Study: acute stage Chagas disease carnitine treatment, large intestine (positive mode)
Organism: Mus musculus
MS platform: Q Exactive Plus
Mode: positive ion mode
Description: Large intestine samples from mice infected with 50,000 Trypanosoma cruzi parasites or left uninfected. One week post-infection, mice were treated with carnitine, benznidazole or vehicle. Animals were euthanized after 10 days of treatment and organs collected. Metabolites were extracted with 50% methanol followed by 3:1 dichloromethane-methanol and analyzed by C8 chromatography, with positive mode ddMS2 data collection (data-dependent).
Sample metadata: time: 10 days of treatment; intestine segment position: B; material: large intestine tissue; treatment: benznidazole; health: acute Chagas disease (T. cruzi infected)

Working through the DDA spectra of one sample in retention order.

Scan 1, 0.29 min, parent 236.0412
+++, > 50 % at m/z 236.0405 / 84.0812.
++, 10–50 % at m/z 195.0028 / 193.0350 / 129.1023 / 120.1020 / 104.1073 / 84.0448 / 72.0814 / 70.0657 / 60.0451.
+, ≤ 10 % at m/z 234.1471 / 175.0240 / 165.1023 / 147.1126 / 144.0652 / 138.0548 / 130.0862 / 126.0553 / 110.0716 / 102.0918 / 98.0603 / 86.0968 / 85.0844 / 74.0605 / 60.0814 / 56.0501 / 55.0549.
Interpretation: Ion formula C6H12KN3NaO3+; adduct and structure open. Another ion of the same compound would help confirm this.
Assigned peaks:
55.0549: C4H7+
56.0501: C3H6N+
60.0451: C2H6NO+
60.0814: C3H10N+
70.0657: C4H8N+
72.0814: C4H10N+
74.0605: C3H8NO+
84.0448: C4H6NO+
84.0812: C5H10N+
86.0968: C5H12N+
98.0603: C5H8NO+
102.0918: C5H12NO+
110.0716: C5H8N3+
126.0553: C6H8NO2+
175.0240: C5H9KN2NaO+ (CH3NO2 lost)
193.0350: C5H11KN2NaO2+ (HNCO lost)
236.0405: C6H12KN3NaO3+ precursor

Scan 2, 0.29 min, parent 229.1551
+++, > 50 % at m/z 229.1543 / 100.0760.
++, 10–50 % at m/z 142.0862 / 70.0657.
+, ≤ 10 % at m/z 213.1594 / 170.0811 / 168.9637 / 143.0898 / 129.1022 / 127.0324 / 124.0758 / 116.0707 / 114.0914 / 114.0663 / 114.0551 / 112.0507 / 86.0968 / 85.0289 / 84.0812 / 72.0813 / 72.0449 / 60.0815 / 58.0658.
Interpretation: Ion formula C11H21N2O3+; adduct and structure open.
Assigned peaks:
58.0658: C3H8N+
60.0815: C3H10N+
70.0657: C4H8N+
72.0449: C3H6NO+
72.0813: C4H10N+
84.0812: C5H10N+
86.0968: C5H12N+
100.0760: C5H10NO+
114.0551: C5H8NO2+
114.0914: C6H12NO+
116.0707: C5H10NO2+
124.0758: C7H10NO+
129.1022: C6H13N2O+
142.0862: C7H12NO2+ (C4H9NO lost)
229.1543: C11H21N2O3+ precursor

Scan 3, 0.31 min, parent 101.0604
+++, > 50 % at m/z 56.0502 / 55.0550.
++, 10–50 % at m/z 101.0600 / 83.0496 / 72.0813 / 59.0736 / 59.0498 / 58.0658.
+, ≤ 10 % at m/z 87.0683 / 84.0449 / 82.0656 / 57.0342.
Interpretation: Likely formula C5H8O2 ([M+H]+, ion C5H9O2+).
Structure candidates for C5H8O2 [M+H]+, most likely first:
49% 5-valerolactone, O=C1CCCCO1
5% 4-pentenoic acid, C=CCCC(=O)O
5% Gamma-Valerolactone, CC1CCC(=O)O1
3% Glutaraldehyde, O=CCCCC=O
38% something else
Assigned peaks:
55.0550: C4H7+ (CH2O2 lost)
57.0342: C3H5O+ (C2H4O lost)
59.0498: C3H7O+ (C2H2O lost)
83.0496: C5H7O+ (H2O lost)
101.0600: C5H9O2+ precursor

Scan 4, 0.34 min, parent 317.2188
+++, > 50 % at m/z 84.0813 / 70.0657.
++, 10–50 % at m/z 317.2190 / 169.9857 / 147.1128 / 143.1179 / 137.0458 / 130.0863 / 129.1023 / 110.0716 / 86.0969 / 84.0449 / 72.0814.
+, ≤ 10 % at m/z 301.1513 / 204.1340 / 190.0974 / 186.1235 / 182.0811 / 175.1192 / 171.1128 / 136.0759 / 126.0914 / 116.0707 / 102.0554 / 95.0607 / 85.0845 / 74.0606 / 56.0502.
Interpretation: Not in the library, but it fragments like isoleucylisoleucyllysine (CCC(C)C(N)C(=O)NC(C(=O)NC(CCCCN)C(=O)O)C(C)CC) offset by -56.0626 = -C4H8. That gives C14H28N4O4 ([M+H]+). The link is tentative.
Assigned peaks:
70.0657: C4H8N+
72.0814: C4H10N+
74.0606: C3H8NO+
84.0449: C4H6NO+
84.0813: C5H10N+
86.0969: C5H12N+
102.0554: C4H8NO2+
110.0716: C5H8N3+
116.0707: C5H10NO2+
129.1023: C6H13N2O+
130.0863: C6H12NO2+
136.0759: C8H10NO+
143.1179: C7H15N2O+
147.1128: C6H15N2O2+
171.1128: C8H15N2O2+
186.1235: C8H16N3O2+
204.1340: C8H18N3O3+
317.2190: C14H29N4O4+ precursor

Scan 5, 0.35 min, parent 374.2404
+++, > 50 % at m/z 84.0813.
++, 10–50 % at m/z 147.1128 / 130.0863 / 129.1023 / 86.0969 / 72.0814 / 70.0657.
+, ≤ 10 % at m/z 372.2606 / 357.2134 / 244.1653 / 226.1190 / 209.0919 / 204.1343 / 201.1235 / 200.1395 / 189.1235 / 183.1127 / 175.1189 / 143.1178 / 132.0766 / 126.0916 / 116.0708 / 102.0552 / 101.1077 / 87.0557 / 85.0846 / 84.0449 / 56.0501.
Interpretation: Likely formula C16H31N5O5 ([M+H]+, ion C16H32N5O5+).
Assigned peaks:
70.0657: C4H8N+
72.0814: C4H10N+
84.0449: C4H6NO+
84.0813: C5H10N+
86.0969: C5H12N+
87.0557: C3H7N2O+
102.0552: C4H8NO2+
116.0708: C5H10NO2+
126.0916: C7H12NO+
129.1023: C6H13N2O+
130.0863: C6H12NO2+
143.1178: C7H15N2O+
147.1128: C6H15N2O2+
175.1189: C6H15N4O2+
189.1235: C8H17N2O3+
204.1343: C8H18N3O3+
226.1190: C10H16N3O3+
244.1653: C11H22N3O3+
357.2134: C16H29N4O5+ (NH3 lost)

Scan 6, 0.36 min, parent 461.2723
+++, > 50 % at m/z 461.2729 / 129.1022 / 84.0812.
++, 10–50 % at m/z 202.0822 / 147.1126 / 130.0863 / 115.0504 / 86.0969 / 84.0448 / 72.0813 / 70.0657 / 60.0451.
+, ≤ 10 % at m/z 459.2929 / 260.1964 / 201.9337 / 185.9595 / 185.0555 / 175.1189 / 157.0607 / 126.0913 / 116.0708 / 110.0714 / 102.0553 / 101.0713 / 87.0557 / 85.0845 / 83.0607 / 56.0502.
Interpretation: Likely formula C19H36N6O7 ([M+H]+, ion C19H37N6O7+). Likely class: Polypeptides.
Assigned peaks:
56.0502: C3H6N+
60.0451: C2H6NO+
70.0657: C4H8N+
72.0813: C4H10N+
83.0607: C4H7N2+
84.0448: C4H6NO+
84.0812: C5H10N+
86.0969: C5H12N+
87.0557: C3H7N2O+
101.0713: C4H9N2O+
102.0553: C4H8NO2+
110.0714: C5H8N3+
115.0504: C4H7N2O2+
116.0708: C5H10NO2+
126.0913: C7H12NO+
129.1022: C6H13N2O+
130.0863: C6H12NO2+
147.1126: C6H15N2O2+
157.0607: C6H9N2O3+
175.1189: C6H15N4O2+
185.0555: C7H9N2O4+
202.0822: C7H12N3O4+
461.2729: C19H37N6O7+ precursor

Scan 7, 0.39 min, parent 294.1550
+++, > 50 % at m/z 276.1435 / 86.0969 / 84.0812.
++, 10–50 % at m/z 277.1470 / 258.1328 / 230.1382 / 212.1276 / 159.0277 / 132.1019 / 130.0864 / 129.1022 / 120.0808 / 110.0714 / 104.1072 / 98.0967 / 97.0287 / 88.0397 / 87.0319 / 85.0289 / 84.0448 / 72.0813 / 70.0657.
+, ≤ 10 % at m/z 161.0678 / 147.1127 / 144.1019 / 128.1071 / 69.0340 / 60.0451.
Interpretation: Likely formula C12H23NO7 ([M+H]+, ion C12H24NO7+).
Assigned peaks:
60.0451: C2H6NO+
69.0340: C4H5O+
70.0657: C4H8N+
72.0813: C4H10N+
84.0448: C4H6NO+
84.0812: C5H10N+
85.0289: C4H5O2+
86.0969: C5H12N+
88.0397: C3H6NO2+
97.0287: C5H5O2+
98.0967: C6H12N+
104.1072: C5H14NO+
120.0808: C8H10N+
128.1071: C7H14NO+
130.0864: C6H12NO2+
132.1019: C6H14NO2+
144.1019: C7H14NO2+
212.1276: C11H18NO3+ (CH6O4 lost)
230.1382: C11H20NO4+ (CH2O2 + H2O lost)
276.1435: C12H22NO6+ (H2O lost)

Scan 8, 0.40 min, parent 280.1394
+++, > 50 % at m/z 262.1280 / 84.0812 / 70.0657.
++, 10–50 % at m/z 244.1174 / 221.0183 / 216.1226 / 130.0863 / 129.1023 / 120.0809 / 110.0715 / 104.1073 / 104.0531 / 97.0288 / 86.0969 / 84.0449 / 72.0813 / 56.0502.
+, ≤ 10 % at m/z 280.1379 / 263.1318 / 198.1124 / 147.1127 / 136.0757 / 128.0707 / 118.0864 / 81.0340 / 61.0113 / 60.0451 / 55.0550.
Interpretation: Ion C11H22NO7+; neutral C11H21NO7, RDBE 2; structure open.
Assigned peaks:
55.0550: C4H7+
56.0502: C3H6N+
60.0451: C2H6NO+
70.0657: C4H8N+
72.0813: C4H10N+
81.0340: C5H5O+
84.0449: C4H6NO+
84.0812: C5H10N+
86.0969: C5H12N+
97.0288: C5H5O2+
104.1073: C5H14NO+
118.0864: C5H12NO2+
120.0809: C8H10N+
128.0707: C6H10NO2+
130.0863: C6H12NO2+
136.0757: C8H10NO+
198.1124: C10H16NO3+ (CH6O4 lost)
216.1226: C10H18NO4+ (CH2O2 + H2O lost)
244.1174: C11H18NO5+ (2 H2O lost)
262.1280: C11H20NO6+ (H2O lost)
280.1379: C11H22NO7+ precursor

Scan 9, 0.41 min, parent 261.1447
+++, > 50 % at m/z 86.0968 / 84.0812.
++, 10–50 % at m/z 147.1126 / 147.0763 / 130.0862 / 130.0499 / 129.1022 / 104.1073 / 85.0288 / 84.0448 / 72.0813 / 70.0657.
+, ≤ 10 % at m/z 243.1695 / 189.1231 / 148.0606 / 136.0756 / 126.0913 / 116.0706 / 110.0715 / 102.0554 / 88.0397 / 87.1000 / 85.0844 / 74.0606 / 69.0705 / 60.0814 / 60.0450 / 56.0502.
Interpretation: Tentative: Leu-Glu (C11H20N2O5, [M+H]+), CC(C)CC(N)C(=O)NC(CCC(=O)O)C(=O)O, or a close isomer. (Organic acids and derivatives > Carboxylic acids and derivatives).
Assigned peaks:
60.0450: C2H6NO+
69.0705: C5H9+
70.0657: C4H8N+
72.0813: C4H10N+
84.0448: C4H6NO+
84.0812: C5H10N+
85.0288: C4H5O2+
86.0968: C5H12N+
102.0554: C4H8NO2+
116.0706: C5H10NO2+
129.1022: C6H13N2O+
130.0499: C5H8NO3+
130.0862: C6H12NO2+
136.0756: C8H10NO+
147.0763: C5H11N2O3+
147.1126: C6H15N2O2+
148.0606: C5H10NO4+

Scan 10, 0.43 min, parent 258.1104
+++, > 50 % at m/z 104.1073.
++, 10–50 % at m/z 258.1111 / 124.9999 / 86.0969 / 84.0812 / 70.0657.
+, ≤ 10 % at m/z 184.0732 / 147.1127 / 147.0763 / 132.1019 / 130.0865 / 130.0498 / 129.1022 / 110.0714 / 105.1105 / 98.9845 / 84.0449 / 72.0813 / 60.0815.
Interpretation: [M+H]+ of C8H20NO6P. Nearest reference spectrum Glycero-3-phosphocholine, C[N+](C)(C)CCOP(=O)([O-])OCC(O)CO; the fit is partial, so an isomer is as likely. Compound class: Glycerophospholipids.
Assigned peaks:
60.0815: C3H10N+
86.0969: C5H12N+
98.9845: H4O4P+
104.1073: C5H14NO+
124.9999: C2H6O4P+
184.0732: C5H15NO4P+ (C3H6O2 lost)
258.1111: C8H21NO6P+ precursor

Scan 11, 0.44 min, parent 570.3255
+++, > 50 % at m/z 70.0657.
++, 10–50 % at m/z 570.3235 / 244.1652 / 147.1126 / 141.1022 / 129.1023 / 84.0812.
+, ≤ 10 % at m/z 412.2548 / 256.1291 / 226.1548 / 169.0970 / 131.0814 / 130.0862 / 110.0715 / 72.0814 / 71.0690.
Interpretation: Likely formula C25H43N7O8 ([M+H]+, ion C25H44N7O8+).
Structure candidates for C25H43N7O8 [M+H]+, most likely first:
17% CC(NC(=O)C(N)CO)C(=O)N1CCCC1C(=O)NC(C)C(=O)N1CCCC1C(=O)NC(CCCCN)C(=O)O (in silico)
83% something else
Assigned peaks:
70.0657: C4H8N+
72.0814: C4H10N+
84.0812: C5H10N+
110.0715: C5H8N3+
129.1023: C6H13N2O+
130.0862: C6H12NO2+
131.0814: C5H11N2O2+
141.1022: C7H13N2O+
147.1126: C6H15N2O2+
169.0970: C8H13N2O2+
226.1548: C11H20N3O2+
412.2548: C19H34N5O5+
570.3235: C25H44N7O8+ precursor

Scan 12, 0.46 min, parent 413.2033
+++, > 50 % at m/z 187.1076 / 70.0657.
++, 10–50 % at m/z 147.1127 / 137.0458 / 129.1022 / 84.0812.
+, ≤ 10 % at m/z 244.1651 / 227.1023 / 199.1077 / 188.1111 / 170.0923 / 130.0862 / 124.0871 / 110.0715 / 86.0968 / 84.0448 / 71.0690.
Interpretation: Ion formula C18H29N4O7+; adduct and structure open. Possibly formed in the source.
Assigned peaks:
70.0657: C4H8N+
84.0448: C4H6NO+
84.0812: C5H10N+
86.0968: C5H12N+
110.0715: C5H8N3+
129.1022: C6H13N2O+
130.0862: C6H12NO2+
147.1127: C6H15N2O2+
187.1076: C8H15N2O3+
199.1077: C9H15N2O3+
227.1023: C10H15N2O4+
244.1651: C11H22N3O3+

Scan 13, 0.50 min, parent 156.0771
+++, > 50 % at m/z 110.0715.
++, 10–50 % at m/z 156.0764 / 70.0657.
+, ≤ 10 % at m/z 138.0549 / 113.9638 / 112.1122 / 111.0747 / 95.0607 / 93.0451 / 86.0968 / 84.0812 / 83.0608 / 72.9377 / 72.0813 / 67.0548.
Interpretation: Level 3: C6H9N3O2 | [M+H]+ | histidine or isomer | NC(Cc1cnc[nH]1)C(=O)O.
Assigned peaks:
83.0608: C4H7N2+ (C2H3NO2 lost)
93.0451: C5H5N2+ (CH5NO2 lost)
95.0607: C5H7N2+ (CH3NO2 lost)
110.0715: C5H8N3+ (CH2O2 lost)
156.0764: C6H10N3O2+ precursor

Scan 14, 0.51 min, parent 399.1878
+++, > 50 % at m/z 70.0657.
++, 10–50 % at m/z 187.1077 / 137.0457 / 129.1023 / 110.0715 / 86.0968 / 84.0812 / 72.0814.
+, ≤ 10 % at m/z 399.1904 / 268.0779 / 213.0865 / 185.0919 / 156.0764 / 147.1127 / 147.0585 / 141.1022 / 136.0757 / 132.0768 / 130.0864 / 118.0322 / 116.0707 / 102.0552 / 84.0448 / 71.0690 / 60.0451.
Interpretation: Likely formula C17H26N4O7 ([M+H]+, ion C17H27N4O7+).
Assigned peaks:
60.0451: C2H6NO+
70.0657: C4H8N+
72.0814: C4H10N+
84.0448: C4H6NO+
84.0812: C5H10N+
86.0968: C5H12N+
110.0715: C5H8N3+
116.0707: C5H10NO2+
129.1023: C6H13N2O+
130.0864: C6H12NO2+
132.0768: C4H10N3O2+
136.0757: C8H10NO+
147.1127: C6H15N2O2+
156.0764: C6H10N3O2+
185.0919: C8H13N2O3+
187.1077: C8H15N2O3+
213.0865: C9H13N2O4+
399.1904: C17H27N4O7+ precursor

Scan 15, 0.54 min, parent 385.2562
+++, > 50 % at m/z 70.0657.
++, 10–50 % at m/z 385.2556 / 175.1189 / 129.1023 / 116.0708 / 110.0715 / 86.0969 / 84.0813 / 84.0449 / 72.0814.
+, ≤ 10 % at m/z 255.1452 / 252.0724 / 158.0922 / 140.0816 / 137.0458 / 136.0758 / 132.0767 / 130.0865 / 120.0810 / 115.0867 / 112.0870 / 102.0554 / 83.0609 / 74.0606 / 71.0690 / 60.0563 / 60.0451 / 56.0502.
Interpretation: Likely formula C17H32N6O4 ([M+H]+, ion C17H33N6O4+).
Assigned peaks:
60.0451: C2H6NO+
70.0657: C4H8N+
72.0814: C4H10N+
74.0606: C3H8NO+
83.0609: C4H7N2+
84.0449: C4H6NO+
84.0813: C5H10N+
86.0969: C5H12N+
110.0715: C5H8N3+
112.0870: C5H10N3+
115.0867: C5H11N2O+
116.0708: C5H10NO2+
120.0810: C8H10N+
129.1023: C6H13N2O+
130.0865: C6H12NO2+
132.0767: C4H10N3O2+
136.0758: C8H10NO+
137.0458: C5H5N4O+
158.0922: C6H12N3O2+
175.1189: C6H15N4O2+
255.1452: C11H19N4O3+
385.2556: C17H33N6O4+ precursor

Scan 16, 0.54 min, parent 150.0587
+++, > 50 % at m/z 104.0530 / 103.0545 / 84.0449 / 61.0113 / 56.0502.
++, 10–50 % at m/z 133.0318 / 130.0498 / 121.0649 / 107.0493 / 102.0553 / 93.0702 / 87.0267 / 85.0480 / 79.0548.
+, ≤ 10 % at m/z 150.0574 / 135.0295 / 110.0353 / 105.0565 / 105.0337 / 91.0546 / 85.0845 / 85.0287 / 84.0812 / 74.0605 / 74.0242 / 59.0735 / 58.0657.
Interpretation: Ion formula C5H12NO2S+; adduct and structure open. Likely class: Carboxylic acids and derivatives.
Assigned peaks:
56.0502: C3H6N+ (C2H6O2S lost)
58.0657: C3H8N+ (C2H4O2S lost)
61.0113: C2H5S+ (C3H7NO2 lost)
74.0242: C2H4NO2+ (C3H8S lost)
74.0605: C3H8NO+ (C2H4OS lost)
84.0449: C4H6NO+ (CH6OS lost)
84.0812: C5H10N+ (H2O2S lost)
85.0287: C4H5O2+ (CH7NS lost)
87.0267: C4H7S+ (CH5NO2 lost)
102.0553: C4H8NO2+ (CH4S lost)
104.0530: C4H10NS+ (CH2O2 lost)
133.0318: C5H9O2S+ (NH3 lost)
150.0574: C5H12NO2S+ precursor

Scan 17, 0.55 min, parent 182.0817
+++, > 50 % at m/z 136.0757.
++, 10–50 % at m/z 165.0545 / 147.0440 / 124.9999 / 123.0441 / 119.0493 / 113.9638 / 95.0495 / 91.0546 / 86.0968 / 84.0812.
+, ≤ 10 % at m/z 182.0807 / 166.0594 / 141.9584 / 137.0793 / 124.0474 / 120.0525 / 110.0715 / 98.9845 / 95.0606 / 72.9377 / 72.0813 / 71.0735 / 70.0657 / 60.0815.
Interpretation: Ion formula C9H12NO3+; adduct and structure open. Likely class: Carboxylic acids and derivatives.
Assigned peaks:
70.0657: C4H8N+
84.0812: C5H10N+ (C4H2O3 lost)
91.0546: C7H7+ (C2H5NO3 lost)
95.0495: C6H7O+ (C3H5NO2 lost)
119.0493: C8H7O+ (CH5NO2 lost)
123.0441: C7H7O2+ (C2H5NO lost)
136.0757: C8H10NO+ (CH2O2 lost)
147.0440: C9H7O2+ (H2O + NH3 lost)
165.0545: C9H9O3+ (NH3 lost)
182.0807: C9H12NO3+ precursor

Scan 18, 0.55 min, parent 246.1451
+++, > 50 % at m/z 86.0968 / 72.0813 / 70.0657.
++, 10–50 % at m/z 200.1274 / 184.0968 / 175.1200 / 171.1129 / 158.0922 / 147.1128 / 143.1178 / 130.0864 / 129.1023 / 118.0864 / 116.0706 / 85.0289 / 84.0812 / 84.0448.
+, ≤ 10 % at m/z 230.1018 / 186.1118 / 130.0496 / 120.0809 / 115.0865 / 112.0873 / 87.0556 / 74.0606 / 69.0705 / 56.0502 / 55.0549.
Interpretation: Likely formula C10H19N3O4 ([M+H]+, ion C10H20N3O4+). Likely class: Carboxylic acids and derivatives.
Structure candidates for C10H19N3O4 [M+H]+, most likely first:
10% Gly-Leu-Gly, CC(C)CC(NC(=O)CN)C(=O)NCC(=O)O
6% Gly-Ile-Gly, CCC(C)C(NC(=O)CN)C(=O)NCC(=O)O
84% something else
Assigned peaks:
55.0549: C4H7+
56.0502: C3H6N+
69.0705: C5H9+
70.0657: C4H8N+
72.0813: C4H10N+
74.0606: C3H8NO+
84.0448: C4H6NO+
84.0812: C5H10N+
85.0289: C4H5O2+
86.0968: C5H12N+
87.0556: C3H7N2O+
112.0873: C5H10N3+
115.0865: C5H11N2O+
116.0706: C5H10NO2+
118.0864: C5H12NO2+
120.0809: C8H10N+
129.1023: C6H13N2O+
130.0496: C5H8NO3+
130.0864: C6H12NO2+
143.1178: C7H15N2O+
147.1128: C6H15N2O2+ (C4H5NO2 lost)
158.0922: C6H12N3O2+ (C4H8O2 lost)
171.1129: C8H15N2O2+ (C2H5NO2 lost)
184.0968: C9H14NO3+ (CH6N2O lost)

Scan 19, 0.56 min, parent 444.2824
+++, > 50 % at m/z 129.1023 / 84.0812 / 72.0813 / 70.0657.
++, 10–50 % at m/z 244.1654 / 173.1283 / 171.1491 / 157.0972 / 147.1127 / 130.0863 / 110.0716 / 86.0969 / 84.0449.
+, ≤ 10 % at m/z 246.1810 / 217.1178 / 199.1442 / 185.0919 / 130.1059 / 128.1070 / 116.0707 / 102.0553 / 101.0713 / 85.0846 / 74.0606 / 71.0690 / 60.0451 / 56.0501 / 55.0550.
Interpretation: Likely formula C20H37N5O6 ([M+H]+, ion C20H38N5O6+).
Assigned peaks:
55.0550: C4H7+
56.0501: C3H6N+
60.0451: C2H6NO+
70.0657: C4H8N+
72.0813: C4H10N+
74.0606: C3H8NO+
84.0449: C4H6NO+
84.0812: C5H10N+
86.0969: C5H12N+
101.0713: C4H9N2O+
102.0553: C4H8NO2+
110.0716: C5H8N3+
116.0707: C5H10NO2+
128.1070: C7H14NO+
129.1023: C6H13N2O+
130.0863: C6H12NO2+
147.1127: C6H15N2O2+
157.0972: C7H13N2O2+
171.1491: C9H19N2O+
173.1283: C8H17N2O2+
185.0919: C8H13N2O3+
199.1442: C10H19N2O2+
244.1654: C11H22N3O3+
246.1810: C11H24N3O3+

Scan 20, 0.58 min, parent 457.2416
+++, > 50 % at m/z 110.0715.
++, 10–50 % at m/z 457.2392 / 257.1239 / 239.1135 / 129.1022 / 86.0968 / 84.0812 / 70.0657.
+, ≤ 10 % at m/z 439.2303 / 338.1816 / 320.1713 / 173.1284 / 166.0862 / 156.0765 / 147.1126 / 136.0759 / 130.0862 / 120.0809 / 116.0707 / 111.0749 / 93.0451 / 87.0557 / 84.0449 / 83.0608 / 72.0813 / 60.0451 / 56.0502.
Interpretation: Likely formula C19H32N6O7 ([M+H]+, ion C19H33N6O7+).
Structure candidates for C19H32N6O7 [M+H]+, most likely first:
8% CCC(C)C(NC(=O)C(N)CO)C(=O)NC(Cc1cnc[nH]1)C(=O)NC(C(=O)O)C(C)O (in silico)
3% CC(C)CC(NC(=O)C(N)CO)C(=O)NC(Cc1cnc[nH]1)C(=O)NC(C(=O)O)C(C)O (in silico)
89% something else
Assigned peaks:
60.0451: C2H6NO+
70.0657: C4H8N+
72.0813: C4H10N+
83.0608: C4H7N2+
84.0449: C4H6NO+
84.0812: C5H10N+
86.0968: C5H12N+
87.0557: C3H7N2O+
110.0715: C5H8N3+
120.0809: C8H10N+
129.1022: C6H13N2O+
156.0765: C6H10N3O2+
173.1284: C8H17N2O2+
257.1239: C10H17N4O4+
338.1816: C15H24N5O4+
439.2303: C19H31N6O6+ (H2O lost)
457.2392: C19H33N6O7+ precursor

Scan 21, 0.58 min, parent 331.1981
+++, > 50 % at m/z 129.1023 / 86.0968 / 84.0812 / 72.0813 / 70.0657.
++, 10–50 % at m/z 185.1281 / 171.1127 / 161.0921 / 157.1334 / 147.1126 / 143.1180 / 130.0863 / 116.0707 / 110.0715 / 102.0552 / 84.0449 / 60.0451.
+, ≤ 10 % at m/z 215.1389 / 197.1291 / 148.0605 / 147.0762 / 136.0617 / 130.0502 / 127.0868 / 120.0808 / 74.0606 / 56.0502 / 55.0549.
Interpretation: Likely formula C14H26N4O5 ([M+H]+, ion C14H27N4O5+).
Structure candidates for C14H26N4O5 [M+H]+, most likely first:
16% Leu-Gln-Ala, CC(C)CC(N)C(=O)NC(CCC(N)=O)C(=O)NC(C)C(=O)O
6% Ile-Gln-Ala, CCC(C)C(N)C(=O)NC(CCC(N)=O)C(=O)NC(C)C(=O)O
78% something else
Assigned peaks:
55.0549: C4H7+
56.0502: C3H6N+
60.0451: C2H6NO+
70.0657: C4H8N+
72.0813: C4H10N+
74.0606: C3H8NO+
84.0449: C4H6NO+
84.0812: C5H10N+
86.0968: C5H12N+
102.0552: C4H8NO2+
110.0715: C5H8N3+
116.0707: C5H10NO2+
120.0808: C8H10N+
127.0868: C6H11N2O+
129.1023: C6H13N2O+
130.0502: C5H8NO3+
130.0863: C6H12NO2+
136.0617: C4H10NO4+
143.1180: C7H15N2O+
147.0762: C5H11N2O3+
147.1126: C6H15N2O2+
148.0605: C5H10NO4+
157.1334: C8H17N2O+
161.0921: C6H13N2O3+
171.1127: C8H15N2O2+
185.1281: C9H17N2O2+
197.1291: C10H17N2O2+
215.1389: C10H19N2O3+

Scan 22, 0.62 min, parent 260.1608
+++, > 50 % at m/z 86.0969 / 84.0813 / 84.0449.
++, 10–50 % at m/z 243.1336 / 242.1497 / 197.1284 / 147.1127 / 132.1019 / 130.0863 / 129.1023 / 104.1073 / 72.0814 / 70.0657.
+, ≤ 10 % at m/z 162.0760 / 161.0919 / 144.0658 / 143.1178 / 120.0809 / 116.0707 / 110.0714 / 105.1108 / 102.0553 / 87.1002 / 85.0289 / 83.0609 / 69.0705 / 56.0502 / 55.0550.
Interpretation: Likely formula C11H21N3O4 ([M+H]+, ion C11H22N3O4+). Likely class: Carboxylic acids and derivatives.
Structure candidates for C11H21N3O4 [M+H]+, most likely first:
32% Gln-Ile, CCC(C)C(NC(=O)C(N)CCC(N)=O)C(=O)O
4% Gln-Leu, CC(C)CC(NC(=O)C(N)CCC(N)=O)C(=O)O
64% something else
Assigned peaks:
55.0550: C4H7+
56.0502: C3H6N+
69.0705: C5H9+
70.0657: C4H8N+
72.0814: C4H10N+
83.0609: C4H7N2+
84.0449: C4H6NO+
84.0813: C5H10N+
85.0289: C4H5O2+
86.0969: C5H12N+
102.0553: C4H8NO2+
104.1073: C5H14NO+
110.0714: C5H8N3+
116.0707: C5H10NO2+
120.0809: C8H10N+
129.1023: C6H13N2O+
130.0863: C6H12NO2+
132.1019: C6H14NO2+
143.1178: C7H15N2O+
144.0658: C6H10NO3+
147.1127: C6H15N2O2+
161.0919: C6H13N2O3+ (C5H9NO lost)
162.0760: C6H12NO4+ (C5H10N2 lost)
197.1284: C10H17N2O2+ (CH5NO2 lost)
242.1497: C11H20N3O3+ (H2O lost)
243.1336: C11H19N2O4+ (NH3 lost)
